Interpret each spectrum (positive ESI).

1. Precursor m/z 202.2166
Large (over 30%): 202.2168 [C12H28NO+ (precursor)]
Small (up to 10%): 83.0856 [C6H11+], 100.1121 [C6H14N+], 126.0371, 128.1434 [C8H18N+ (loss of C4H10O)], 130.1589 [C8H20N+ (loss of C4H8O)], 142.1591 [C9H20N+ (loss of C3H8O)], 146.0966, 156.1378, 174.0919, 184.2060 [C12H26N+ (loss of H2O)]
Interpretation: Likely formula C12H27NO ([M+H]+, ion C12H28NO+). Class: Organonitrogen compounds. RT = 0.8 min.
Structure candidates for C12H27NO [M+H]+, most likely first: 1-(dibutylamino)butan-2-ol, CCCCN(CCCC)CC(O)CC: 0.32 | something else: 0.68

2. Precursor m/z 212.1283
Large (over 30%): 122.0963 [C8H12N+ (loss of C3H6O3)], 162.0913 [C10H12NO+ (loss of CH6O2)], 166.1227 [C10H16NO+ (loss of CH2O2)], 180.1020 [C10H14NO2+ (loss of CH4O)], 212.1281 [C11H18NO3+ (precursor)]
Medium (10 to 30%): 134.0963 [C9H12N+ (loss of C2H6O3)], 136.1121 [C9H14N+ (loss of C2H4O3)], 138.0912 [C8H12NO+ (loss of C3H6O2)]
Small (up to 10%): 56.0131, 74.1020, 117.8928, 120.9883, 121.0499, 130.0500 [C5H8NO3+ (loss of C6H10)], 152.0705, 152.1072 [C9H14NO+ (loss of C2H4O2)], 156.0883, 194.1173 [C11H16NO2+ (loss of H2O)]
Interpretation: Likely formula C11H17NO3 ([M+H]+, ion C11H18NO3+). RT = 1.2 min

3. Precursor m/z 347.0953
Large (over 30%): 347.0952 [C12H20NaO10+ (precursor)]
Medium (10 to 30%): 213.0370 [C7H10NaO6+], 289.0894 [C10H18NaO8+ (loss of C2H2O2)]
Small (up to 10%): 58.9921, 89.0637, 129.0521 [C4H10NaO3+], 143.0318 [C4H8NaO4+], 152.0162, 155.0682 [C6H12NaO3+], 186.8970, 201.0726, 203.8456, 227.0529 [C8H12NaO6+], 230.1864, 241.0316 [C8H10NaO7+], 245.0626 [C8H14NaO7+], 301.0904 [C11H18NaO8+ (loss of CH2O2)], 334.1219
Interpretation: Likely formula C12H20O10 ([M+Na]+, ion C12H20NaO10+). RT = 2.8 min

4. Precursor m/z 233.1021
Large (over 30%): 117.0546 [C5H9O3+]
Medium (10 to 30%): 57.0334 [C3H5O+]
Small (up to 10%): 61.0283, 75.0436 [C3H7O2+], 100.9314, 113.0593 [C6H9O2+], 131.0695, 135.1172, 143.1280, 149.0236, 159.0812, 173.0953, 177.0900, 187.0749, 187.1114, 191.0913 [C8H15O5+ (loss of C2H2O)], 191.1060, 215.1060
Interpretation: Ion formula C10H17O6+; adduct and structure open. RT = 3.7 min

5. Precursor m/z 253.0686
Large (over 30%): 139.0002 [C4H4NaO4+], 155.0679 [C6H12NaO3+ (loss of C4H2O3)], 253.0685 [C10H14NaO6+ (precursor)]
Medium (10 to 30%): 137.0571 [C6H10NaO2+], 208.0963
Small (up to 10%): 85.9463, 97.0640 [C6H9O+], 115.0746 [C6H11O2+], 146.1633, 154.0857, 161.0957, 165.0906, 180.1024, 207.1563, 212.8268, 225.1252, 235.1119, 235.1321
Interpretation: Likely formula C10H14O6 ([M+Na]+, ion C10H14NaO6+). RT = 4.0 min

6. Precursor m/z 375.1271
Large (over 30%): 245.0633 [C8H14NaO7+], 303.1053 [C11H20NaO8+ (loss of C3H4O2)], 375.1263 [C14H24NaO10+ (precursor)]
Medium (10 to 30%): 213.0372 [C7H10NaO6+], 259.0425 [C8H12NaO8+]
Small (up to 10%): 129.0528, 143.0315, 155.0675, 157.0836 [C6H14NaO3+], 171.0627, 227.0529 [C8H12NaO6+], 227.0881, 241.0684 [C9H14NaO6+], 243.0859, 255.0835, 299.0738, 317.1204 [C12H22NaO8+ (loss of C2H2O2)], 329.1206
Interpretation: Likely formula C14H24O10 ([M+Na]+, ion C14H24NaO10+). RT = 5.2 min

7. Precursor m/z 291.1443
Large (over 30%): 69.0698 [C5H9+], 99.0076 [C4H3O3+], 159.0654 [C7H11O4+], 185.0811 [C9H13O4+]
Medium (10 to 30%): 71.0127 [C3H3O2+], 89.0596 [C4H9O2+], 115.0390 [C5H7O3+]
Small (up to 10%): 73.0282, 87.0802 [C5H11O+], 107.0706, 111.0805, 117.0184 [C4H5O4+], 129.0701, 143.0339 [C6H7O4+], 177.0769, 231.1392, 245.1381, 291.1429 [C13H23O7+ (precursor)]
Interpretation: Likely formula C13H22O7 ([M+H]+, ion C13H23O7+). RT = 5.3 min.
Structure candidates for C13H22O7 [M+H]+, most likely first: 15-ethyl-1,4,7,10,13-pentaoxacyclohexadecane-14,16-dione, CCC1C(=O)OCCOCCOCCOCCOC1=O: 0.23 | something else: 0.77

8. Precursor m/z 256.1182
Large (over 30%): 83.0853 [C6H11+], 238.1072 [C12H16NO4+ (loss of H2O)], 256.1177 [C12H18NO5+ (precursor)]
Medium (10 to 30%): 210.1125 [C11H16NO3+ (loss of CH2O2)]
Small (up to 10%): 121.1011 [C9H13+], 138.1268 [C9H16N+], 139.1117 [C9H15O+], 149.0960 [C10H13O+], 150.0916 [C9H12NO+], 156.0278, 161.0595 [C10H9O2+ (loss of C2H9NO3)], 166.1225 [C10H16NO+ (loss of C2H2O4)], 167.1048, 174.0395 [C6H8NO5+ (loss of C6H10)], 178.0847, 184.1314, 192.1006, 228.1245
Interpretation: Likely formula C12H17NO5 ([M+H]+, ion C12H18NO5+). RT = 5.5 min.
Structure candidates for C12H17NO5 [M+H]+, most likely first: Rubrobramide, CC(C)CC12NC(=O)C3(O)C(=O)CC(C)(OC13)O2: 0.10 | something else: 0.90

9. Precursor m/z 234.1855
Large (over 30%): 191.1307 [C12H17NO+•], 192.1385 [C12H18NO+ (loss of C3H6)], 234.1855 [C15H24NO+ (precursor)]
Medium (10 to 30%): 150.0915 [C9H12NO+ (loss of C6H12)], 176.1072 [C11H14NO+ (loss of C4H10)]
Small (up to 10%): 122.0603, 136.0758 [C8H10NO+ (loss of C7H14)], 150.0552, 178.1228, 216.1740
Interpretation: Likely formula C15H23NO ([M+H]+, ion C15H24NO+). RT = 5.7 min

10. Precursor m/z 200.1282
Large (over 30%): 182.1175 [C10H16NO2+ (loss of H2O)]
Medium (10 to 30%): 200.1276 [C10H18NO3+ (precursor)]
Small (up to 10%): 69.0709, 83.0865, 100.0391, 111.1166, 124.0755, 137.0959, 140.0706, 165.0909 [C10H13O2+ (loss of H2O + NH3)]
Interpretation: Ion formula C10H18NO3+; adduct and structure open. RT = 6.2 min

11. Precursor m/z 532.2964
Large (over 30%): 103.0388 [C4H7O3+]
Medium (10 to 30%): 87.0439 [C4H7O2+], 89.0596 [C4H9O2+], 147.0653 [C6H11O4+]
Small (up to 10%): 59.0491, 103.0752 [C5H11O2+], 107.0704, 121.0498, 121.0861, 131.0702 [C6H11O3+], 133.0859 [C6H13O3+], 147.1015, 163.0964, 175.0973, 177.1131, 207.1232, 235.1178, 473.1970
Interpretation: Likely formula C22H42O13 ([M+NH4]+, ion C22H46NO13+). Class: Carboxylic acids and derivatives. RT = 6.4 min.
Structure candidates for C22H42O13 [M+NH4]+, most likely first: COC(=O)CCOCCOCCOCCOCCOCCOCCOCCOCCOCC(=O)O: 0.21 | O=CCOCCOCCOCCOCCOCCOCCOCCOCCOCCOCC(=O)O: 0.18 | COC(=O)COCCOCCOCCOCCOCCOCCOCCOCCOCC(=O)OC: 0.06 | CC(=O)OCCOCCOCCOCCOCCOCCOCCOCCOCCOCC(=O)O: 0.06 | something else: 0.49

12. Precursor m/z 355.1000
Large (over 30%): 241.0321 [C8H10NaO7+], 355.1004 [C14H20NaO9+ (precursor)]
Medium (10 to 30%): 143.0316 [C4H8NaO4+]
Small (up to 10%): 137.0573, 183.0266, 242.0357, 253.0688, 297.0949 [C12H18NaO7+ (loss of C2H2O2)]
Interpretation: Likely formula C14H20O9 ([M+Na]+, ion C14H20NaO9+). RT = 6.5 min

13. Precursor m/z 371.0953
Large (over 30%): 241.0320 [C8H10NaO7+], 299.0740 [C11H16NaO8+ (loss of C3H4O2)], 371.0951 [C14H20NaO10+ (precursor)]
Medium (10 to 30%): 143.0316 [C4H8NaO4+]
Small (up to 10%): 269.0627, 313.0895 [C12H18NaO8+ (loss of C2H2O2)]
Interpretation: Likely formula C14H20O10 ([M+Na]+, ion C14H20NaO10+). Class: Carboxylic acids and derivatives. RT = 6.6 min

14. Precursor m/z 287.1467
Large (over 30%): 215.1255 [C9H20NaO4+ (loss of C3H4O2)], 287.1467 [C12H24NaO6+ (precursor)]
Medium (10 to 30%): 103.0389 [C4H7O3+]
Small (up to 10%): 69.0697 [C5H9+], 99.0076 [C4H3O3+], 117.0181, 121.0495 [C4H9O4+], 185.0808, 216.1290
Interpretation: Likely formula C12H24O6 ([M+Na]+, ion C12H24NaO6+). RT = 6.9 min.
Structure candidates for C12H24O6 [M+Na]+, most likely first: 3-[2-[2-(2-propoxyethoxy)ethoxy]ethoxy]propanoic acid, CCCOCCOCCOCCOCCC(=O)O: 0.24 | something else: 0.76

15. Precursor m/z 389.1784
Large (over 30%): 273.0947 [C10H18NaO7+], 389.1788 [C16H30NaO9+ (precursor)]
Medium (10 to 30%): 227.0891 [C9H16NaO5+]
Small (up to 10%): 157.0836 [C6H14NaO3+], 183.0995, 227.0543, 245.0630, 255.0841 [C10H16NaO6+]
Interpretation: Likely formula C16H30O9 ([M+Na]+, ion C16H30NaO9+). RT = 7.0 min.
Structure candidates for C16H30O9 [M+Na]+, most likely first: CCOCCOCCOC(=O)CC(O)C(=O)OCCOCCOCC (in silico): 0.14 | CCOCCOCCOC(=O)COCC(=O)OCCOCCOCC: 0.04 | something else: 0.82

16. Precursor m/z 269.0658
Large (over 30%): 149.0234 [C8H5O3+], 193.0497 [C10H9O4+ (loss of C2H4O3)]
Small (up to 10%): 84.1179, 103.0383 [C4H7O3+], 107.0852, 125.0956, 125.1348, 135.0800, 139.8990, 145.8728, 155.0333, 163.1115, 167.0323, 192.9490, 195.1171, 200.1384, 260.0054, 269.0655 [C12H13O7+ (precursor)]
Interpretation: Likely formula C12H12O7 ([M+H]+, ion C12H13O7+). Class: Benzene and substituted derivatives. RT = 7.1 min

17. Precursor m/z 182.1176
Large (over 30%): 182.1175 [C10H16NO2+ (precursor)]
Small (up to 10%): 81.0696 [C6H9+], 83.0854 [C6H11+ (loss of C4H5NO2)], 93.0697 [C7H9+ (loss of C3H7NO2)], 95.0852 [C7H11+ (loss of C3H5NO2)], 100.1120 [C6H14N+ (loss of C4H2O2)], 109.1011 [C8H13+ (loss of C2H3NO2)], 119.0855 [C9H11+ (loss of CH5NO2)], 121.0646 [C8H9O+ (loss of C2H7NO)], 121.1011 [C9H13+ (loss of CH3NO2)], 124.0757 [C7H10NO+ (loss of C3H6O)], 137.0961 [C9H13O+ (loss of CH3NO)], 139.1117 [C9H15O+ (loss of HNCO)], 147.0806 [C10H11O+ (loss of H2O + NH3)], 154.1228 [C9H16NO+ (loss of CO)], 164.1069 [C10H14NO+ (loss of H2O)], 165.0911 [C10H13O2+ (loss of NH3)]
Interpretation: Ion formula C10H16NO2+; adduct and structure open. RT = 7.2 min

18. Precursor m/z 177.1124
Large (over 30%): 103.0388 [C4H7O3+ (loss of C4H10O)]
Small (up to 10%): 75.0439 [C3H7O2+], 91.0542, 93.0699, 105.0696, 107.0858, 121.0493 [C4H9O4+ (loss of C4H8)], 121.0653, 121.1013, 131.0852, 135.0806, 136.9739, 149.0236, 149.0600, 149.0960, 149.1326, 159.0804, 159.1169
Interpretation: Likely formula C8H16O4 ([M+H]+, ion C8H17O4+). RT = 7.3 min.
Structure candidates for C8H16O4 [M+H]+, most likely first: (2-butoxyethoxy)acetic acid, CCCCOCCOCC(=O)O: 0.19 | 2-butoxyethyl 2-hydroxyacetate, CCCCOCCOC(=O)CO: 0.03 | something else: 0.78

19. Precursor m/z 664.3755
Large (over 30%): 103.0388 [C4H7O3+]
Medium (10 to 30%): 87.0437 [C4H7O2+], 89.0595 [C4H9O2+]
Small (up to 10%): 59.0490, 82.0813, 103.0750 [C5H11O2+], 107.0699, 113.0589, 121.0855, 131.0702 [C6H11O3+], 133.0860 [C6H13O3+], 140.8419, 147.0651 [C6H11O4+], 147.1008, 163.0959, 207.1212, 455.9352, 568.3337
Interpretation: Likely formula C28H54O16 ([M+NH4]+, ion C28H58NO16+). RT = 7.4 min.
Structure candidates for C28H54O16 [M+NH4]+, most likely first: COC(=O)CCOCCOCCOCCOCCOCCOCCOCCOCCOCCOCCOCCOCC(=O)O: 0.23 | CC(=O)OCCOCCOCCOCCOCCOCCOCCOCCOCCOCCOCCOCCOCC(=O)O: 0.11 | COC(=O)COCCOCCOCCOCCOCCOCCOCCOCCOCCOCCOCCOCC(=O)OC: 0.09 | COC(=O)CCOCCOCCOCCOCCOCCOCCOCCOCCOCCOCCOCCOC(=O)OC (in silico): 0.03 | something else: 0.54

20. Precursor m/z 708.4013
Large (over 30%): 103.0389 [C4H7O3+]
Medium (10 to 30%): 87.0439 [C4H7O2+], 89.0596 [C4H9O2+], 133.0860 [C6H13O3+]
Small (up to 10%): 59.0493, 103.0753 [C5H11O2+], 104.0427, 107.0703, 117.0911, 121.0496, 121.0860, 131.0701 [C6H11O3+], 147.0654 [C6H11O4+], 163.0970, 175.0969, 177.1122
Interpretation: Likely formula C30H58O17 ([M+NH4]+, ion C30H62NO17+). Class: Carboxylic acids and derivatives. RT = 7.8 min.
Structure candidates for C30H58O17 [M+NH4]+, most likely first: COC(=O)CCOCCOCCOCCOCCOCCOCCOCCOCCOCCOCCOCCOCCOCC(=O)O: 0.30 | COC(=O)COCCOCCOCCOCCOCCOCCOCCOCCOCCOCCOCCOCCOCC(=O)OC: 0.09 | CC(=O)OCCOCCOCCOCCOCCOCCOCCOCCOCCOCCOCCOCCOCCOCC(=O)O (in silico): 0.06 | something else: 0.55

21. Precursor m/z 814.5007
Large (over 30%): 89.0596 [C4H9O2+], 133.0860 [C6H13O3+]
Medium (10 to 30%): 87.0439 [C4H7O2+], 101.0597 [C5H9O2+]
Small (up to 10%): 83.0493, 90.0630, 99.0441, 107.0702, 117.0911, 127.0749, 131.0705 [C6H11O3+], 145.0860 [C7H13O3+], 151.0961, 175.0965, 177.1125 [C8H17O4+], 219.9510, 223.8287, 743.4525
Interpretation: Likely formula C35H72O19 ([M+NH4]+, ion C35H76NO19+). RT = 7.8 min.
Structure candidates for C35H72O19 [M+NH4]+, most likely first: OCCOCCOCCOCCOCCOCCOCCOCCOCCOCCOCCOCCOCCOCCOCCOCCOCC(O)CO (in silico): 0.08 | OCCOCCOCCOCCOCC(COCCOCCOCCO)(COCCOCCOCCOCCO)COCCOCCOCCOCCO: 0.05 | something else: 0.87

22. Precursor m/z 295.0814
Large (over 30%): 149.0234 [C8H5O3+], 193.0496 [C10H9O4+], 295.0814 [C14H15O7+ (precursor)]
Medium (10 to 30%): 237.0759 [C12H13O5+ (loss of C2H2O2)], 269.0658 [C12H13O7+ (loss of C2H2)]
Small (up to 10%): 175.0386
Interpretation: Tentative composition C14H15O7+. May be an in-source fragment. RT = 8.3 min

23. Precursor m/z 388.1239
Large (over 30%): 149.0233 [C8H5O3+], 193.0496 [C10H9O4+], 269.0657 [C12H13O7+]
Small (up to 10%): 103.0388 [C4H7O3+], 167.0334, 295.0812 [C14H15O7+ (loss of C2H7NO3)]
Interpretation: Likely formula C16H18O10 ([M+NH4]+, ion C16H22NO10+). RT = 8.4 min

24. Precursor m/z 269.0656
Large (over 30%): 149.0234 [C8H5O3+]
Medium (10 to 30%): 193.0496 [C10H9O4+ (loss of C2H4O3)]
Small (up to 10%): 72.8989, 103.0391 [C4H7O3+], 129.0924, 133.0965, 139.8588, 151.0742, 164.9132, 167.0332, 197.8495, 198.1001, 223.0732, 241.1235, 251.1427, 269.0646 [C12H13O7+ (precursor)]
Interpretation: Likely formula C12H12O7 ([M+H]+, ion C12H13O7+). RT = 8.5 min

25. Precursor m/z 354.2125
Large (over 30%): 87.0440 [C4H7O2+], 103.0389 [C4H7O3+]
Medium (10 to 30%): 67.0541 [C5H7+], 85.0647 [C5H9O+], 89.0596 [C4H9O2+], 103.0753 [C5H11O2+], 107.0702 [C4H11O3+]
Small (up to 10%): 55.0540, 59.0490 [C3H7O+], 69.0697 [C5H9+], 87.0798, 97.0642, 111.0797, 119.0703 [C5H11O3+], 121.0490, 131.0691, 147.0651, 165.0747
Interpretation: Likely formula C15H28O8 ([M+NH4]+, ion C15H32NO8+). Class: Carboxylic acids and derivatives. RT = 8.7 min.
Structure candidates for C15H28O8 [M+NH4]+, most likely first: C=CCOCCOCCOCCOCCOCCOCC(=O)O: 0.18 | something else: 0.82

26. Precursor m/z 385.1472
Large (over 30%): 255.0844 [C10H16NaO6+], 269.0636 [C10H14NaO7+], 313.1263 [C13H22NaO7+ (loss of C3H4O2)], 385.1478 [C16H26NaO9+ (precursor)]
Medium (10 to 30%): 139.0004 [C4H4NaO4+], 157.0838 [C6H14NaO3+], 171.0630 [C6H12NaO4+], 197.0423 [C7H10NaO5+]
Small (up to 10%): 139.0732, 143.0314, 153.0525, 241.0322 [C8H10NaO7+], 256.0877, 270.0675, 306.2060, 312.1130, 314.1295, 324.2168
Interpretation: Likely formula C16H26O9 ([M+Na]+, ion C16H26NaO9+). RT = 8.8 min

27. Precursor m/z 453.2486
Large (over 30%): 119.0855 [C9H11+], 121.0647 [C8H9O+], 145.1013 [C11H13+], 147.0805 [C10H11O+], 173.0963 [C12H13O+]
Medium (10 to 30%): 79.0541 [C6H7+], 91.0541 [C7H7+], 93.0698 [C7H9+], 97.0648 [C6H9O+], 105.0700 [C8H9+], 115.0751 [C6H11O2+], 123.0443 [C7H7O2+], 131.0492 [C9H7O+], 131.0856 [C10H11+], 133.0647 [C9H9O+], 149.0600 [C9H9O2+], 149.0960 [C10H13O+], 191.1067 [C12H15O2+]
Interpretation: Ion formula C24H37O8+; adduct and structure open. RT = 8.8 min

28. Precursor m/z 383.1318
Large (over 30%): 253.0686 [C10H14NaO6+], 269.0635 [C10H14NaO7+], 311.1106 [C13H20NaO7+ (loss of C3H4O2)], 383.1318 [C16H24NaO9+ (precursor)]
Medium (10 to 30%): 139.0003 [C4H4NaO4+], 155.0681 [C6H12NaO3+], 197.0423 [C7H10NaO5+]
Small (up to 10%): 115.0755, 137.0576 [C6H10NaO2+], 153.0524, 171.0631 [C6H12NaO4+]
Interpretation: Likely formula C16H24O9 ([M+Na]+, ion C16H24NaO9+). RT = 9.0 min

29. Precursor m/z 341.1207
Large (over 30%): 255.0479 [C9H12NaO7+ (loss of C5H10O)], 341.1216 [C14H22NaO8+ (precursor)]
Small (up to 10%): 117.0543, 139.0005, 154.1231, 157.0473 [C5H10NaO4+], 157.0838, 225.0732 [C9H14NaO5+], 255.0834 [C10H16NaO6+ (loss of C4H6O2)]
Interpretation: Likely formula C14H22O8 ([M+Na]+, ion C14H22NaO8+). RT = 9.0 min

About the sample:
Source given for the study: environmental samples
MS platform: Q Exactive
Preparation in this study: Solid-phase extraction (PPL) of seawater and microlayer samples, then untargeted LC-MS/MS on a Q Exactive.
Extract: solid-phase extraction (PPL)
Material: filter
Setting: seaspray mesocosm
Study: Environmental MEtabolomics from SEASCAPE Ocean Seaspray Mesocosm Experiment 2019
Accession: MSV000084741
